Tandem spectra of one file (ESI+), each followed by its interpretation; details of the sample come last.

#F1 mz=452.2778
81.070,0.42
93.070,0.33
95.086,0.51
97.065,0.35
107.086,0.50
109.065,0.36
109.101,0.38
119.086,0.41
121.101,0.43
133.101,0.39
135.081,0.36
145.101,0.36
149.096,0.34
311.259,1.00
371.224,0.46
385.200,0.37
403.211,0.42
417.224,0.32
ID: Fragments are those of a lysophosphatidylethanolamine. Mass fits LPE 16:1, C21H42NO7P, as [M+H]+. Retention 581 s.
Fragment ions: 81.070 C6H9+; 93.070 C7H9+; 95.086 C7H11+; 97.065 C6H9O+; 107.086 C8H11+; 109.065 C7H9O+; 109.101 C8H13+; 119.086 C9H11+; 121.101 C9H13+; 133.101 C10H13+; 135.081 C9H11O+; 145.101 C11H13+; 149.096 C10H13O+; 311.259 C19H35O3+ loss of C2H8NO4P; 371.224 C19H34NO4P+•

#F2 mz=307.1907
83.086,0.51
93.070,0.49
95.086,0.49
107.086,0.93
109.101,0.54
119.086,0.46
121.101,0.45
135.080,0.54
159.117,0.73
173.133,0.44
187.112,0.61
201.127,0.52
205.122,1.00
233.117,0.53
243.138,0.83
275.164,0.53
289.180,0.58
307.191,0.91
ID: The ion is C18H27O4+. Retention 579 s.
Fragment ions: 83.086 C6H11+; 93.070 C7H9+; 95.086 C7H11+; 107.086 C8H11+; 109.101 C8H13+ loss of C10H14O4; 119.086 C9H11+ loss of C9H16O4; 121.101 C9H13+ loss of C9H14O4; 135.080 C9H11O+ loss of C9H16O3; 159.117 C12H15+ loss of C6H12O4; 173.133 C13H17+ loss of C5H10O4; 187.112 C13H15O+ loss of C5H12O3; 201.127 C14H17O+ loss of C4H10O3; 205.122 C13H17O2+ loss of C5H10O2; 233.117 C14H17O3+ loss of C4H10O; 243.138 C16H19O2+ loss of C2H8O2; 275.164 C17H23O3+ loss of CH4O; 289.180 C18H25O3+ loss of H2O; 307.191 precursor

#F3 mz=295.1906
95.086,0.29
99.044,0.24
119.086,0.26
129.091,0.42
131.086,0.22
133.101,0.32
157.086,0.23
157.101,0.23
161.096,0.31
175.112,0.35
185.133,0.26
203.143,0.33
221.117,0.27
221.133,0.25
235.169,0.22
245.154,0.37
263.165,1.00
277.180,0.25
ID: The ion is C17H27O4+. Retention 582 s.
Fragment ions: 95.086 C7H11+; 99.044 C5H7O2+ loss of C12H20O2; 119.086 C9H11+ loss of C8H16O4; 129.091 C7H13O2+ loss of C10H14O2; 131.086 C10H11+ loss of C7H16O4; 133.101 C10H13+ loss of C7H14O4; 157.086 C8H13O3+ loss of C9H14O; 157.101 C12H13+ loss of C5H14O4; 161.096 C11H13O+ loss of C6H14O3; 175.112 C12H15O+ loss of C5H12O3; 185.133 C14H17+ loss of C3H10O4; 203.143 C14H19O+ loss of C3H8O3; 221.117 C13H17O3+ loss of C4H10O; 235.169 C15H23O2+ loss of C2H4O2; 245.154 C16H21O2+ loss of CH6O2; 263.165 C16H23O3+ loss of CH4O; 277.180 C17H25O3+ loss of H2O

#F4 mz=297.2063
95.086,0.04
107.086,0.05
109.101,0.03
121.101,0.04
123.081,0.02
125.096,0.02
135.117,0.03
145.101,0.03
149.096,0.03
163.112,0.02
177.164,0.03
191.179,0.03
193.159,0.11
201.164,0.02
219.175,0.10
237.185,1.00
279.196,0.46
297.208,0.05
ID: The ion is C17H29O4+. Retention 579 s.
Fragment ions: 107.086 C8H11+ loss of C9H18O4; 121.101 C9H13+ loss of C8H16O4; 193.159 C13H21O+ loss of C4H8O3; 219.175 C15H23O+ loss of C2H6O3; 237.185 C15H25O2+ loss of C2H4O2; 279.196 C17H27O3+ loss of H2O; 297.208 precursor

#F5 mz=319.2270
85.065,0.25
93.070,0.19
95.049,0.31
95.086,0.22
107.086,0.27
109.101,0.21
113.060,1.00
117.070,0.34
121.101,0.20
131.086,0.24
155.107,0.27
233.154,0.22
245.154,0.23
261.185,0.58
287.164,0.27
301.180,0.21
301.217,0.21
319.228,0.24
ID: The ion is C20H31O3+. Retention 588 s.
Fragment ions: 85.065 C5H9O+; 93.070 C7H9+; 95.049 C6H7O+; 95.086 C7H11+; 107.086 C8H11+; 109.101 C8H13+; 113.060 C6H9O2+; 117.070 C9H9+; 121.101 C9H13+ loss of C11H18O3; 131.086 C10H11+ loss of C10H20O3; 155.107 C9H15O2+ loss of C11H16O; 233.154 C15H21O2+ loss of C5H10O; 245.154 C16H21O2+ loss of C4H10O; 261.185 C17H25O2+ loss of C3H6O; 301.217 C20H29O2+ loss of H2O; 319.228 precursor

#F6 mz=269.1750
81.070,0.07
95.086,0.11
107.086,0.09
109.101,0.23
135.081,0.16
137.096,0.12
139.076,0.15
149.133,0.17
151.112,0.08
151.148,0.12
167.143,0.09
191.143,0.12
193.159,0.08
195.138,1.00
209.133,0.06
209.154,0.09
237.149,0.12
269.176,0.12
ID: C15H25O4+; most likely C15H24O4 as [M+H]+. No structure assigned. Retention 585 s.
Fragment ions: 81.070 C6H9+ loss of C9H16O4; 95.086 C7H11+ loss of C8H14O4; 107.086 C8H11+ loss of C7H14O4; 109.101 C8H13+ loss of C7H12O4; 135.081 C9H11O+ loss of C6H14O3; 137.096 C9H13O+ loss of C6H12O3; 139.076 C8H11O2+ loss of C7H14O2; 149.133 C11H17+ loss of C4H8O4; 151.112 C10H15O+ loss of C5H10O3; 151.148 C11H19+ loss of C4H6O4; 167.143 C11H19O+ loss of C4H6O3; 191.143 C13H19O+ loss of C2H6O3; 193.159 C13H21O+ loss of C2H4O3; 195.138 C12H19O2+ loss of C3H6O2; 209.154 C13H21O2+ loss of C2H4O2; 237.149 C14H21O3+ loss of CH4O; 269.176 precursor

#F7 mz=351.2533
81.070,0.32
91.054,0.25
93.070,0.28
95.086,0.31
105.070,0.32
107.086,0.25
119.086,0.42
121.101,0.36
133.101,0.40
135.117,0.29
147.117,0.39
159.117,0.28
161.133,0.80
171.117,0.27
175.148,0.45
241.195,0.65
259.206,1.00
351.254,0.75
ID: The ion is C21H35O4+. Retention 583 s.
Fragment ions: 81.070 C6H9+; 91.054 C7H7+; 93.070 C7H9+; 95.086 C7H11+; 105.070 C8H9+; 107.086 C8H11+; 119.086 C9H11+; 121.101 C9H13+; 133.101 C10H13+; 135.117 C10H15+; 147.117 C11H15+; 159.117 C12H15+ loss of C9H20O4; 161.133 C12H17+ loss of C9H18O4; 171.117 C13H15+ loss of C8H20O4; 175.148 C13H19+ loss of C8H16O4; 241.195 C18H25+ loss of C3H10O4; 259.206 C18H27O+ loss of C3H8O3; 351.254 precursor

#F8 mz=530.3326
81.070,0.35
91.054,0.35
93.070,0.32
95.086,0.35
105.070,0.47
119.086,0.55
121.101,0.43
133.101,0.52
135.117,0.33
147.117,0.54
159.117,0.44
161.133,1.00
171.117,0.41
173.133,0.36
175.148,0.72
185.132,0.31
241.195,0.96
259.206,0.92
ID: C27H48NO9+; most likely C27H44O9 as [M+NH4]+. No structure assigned. Retention 583 s.
Fragment ions: 81.070 C6H9+; 91.054 C7H7+; 93.070 C7H9+; 95.086 C7H11+; 105.070 C8H9+; 119.086 C9H11+; 121.101 C9H13+; 133.101 C10H13+; 135.117 C10H15+; 147.117 C11H15+; 159.117 C12H15+; 161.133 C12H17+; 171.117 C13H15+; 173.133 C13H17+; 175.148 C13H19+; 185.132 C14H17+; 241.195 C18H25+; 259.206 C18H27O+

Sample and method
Source given for the study: Ocean Environmental Samples
Acquired on: Q Exactive
Sample metadata: method: Q Exactive
Data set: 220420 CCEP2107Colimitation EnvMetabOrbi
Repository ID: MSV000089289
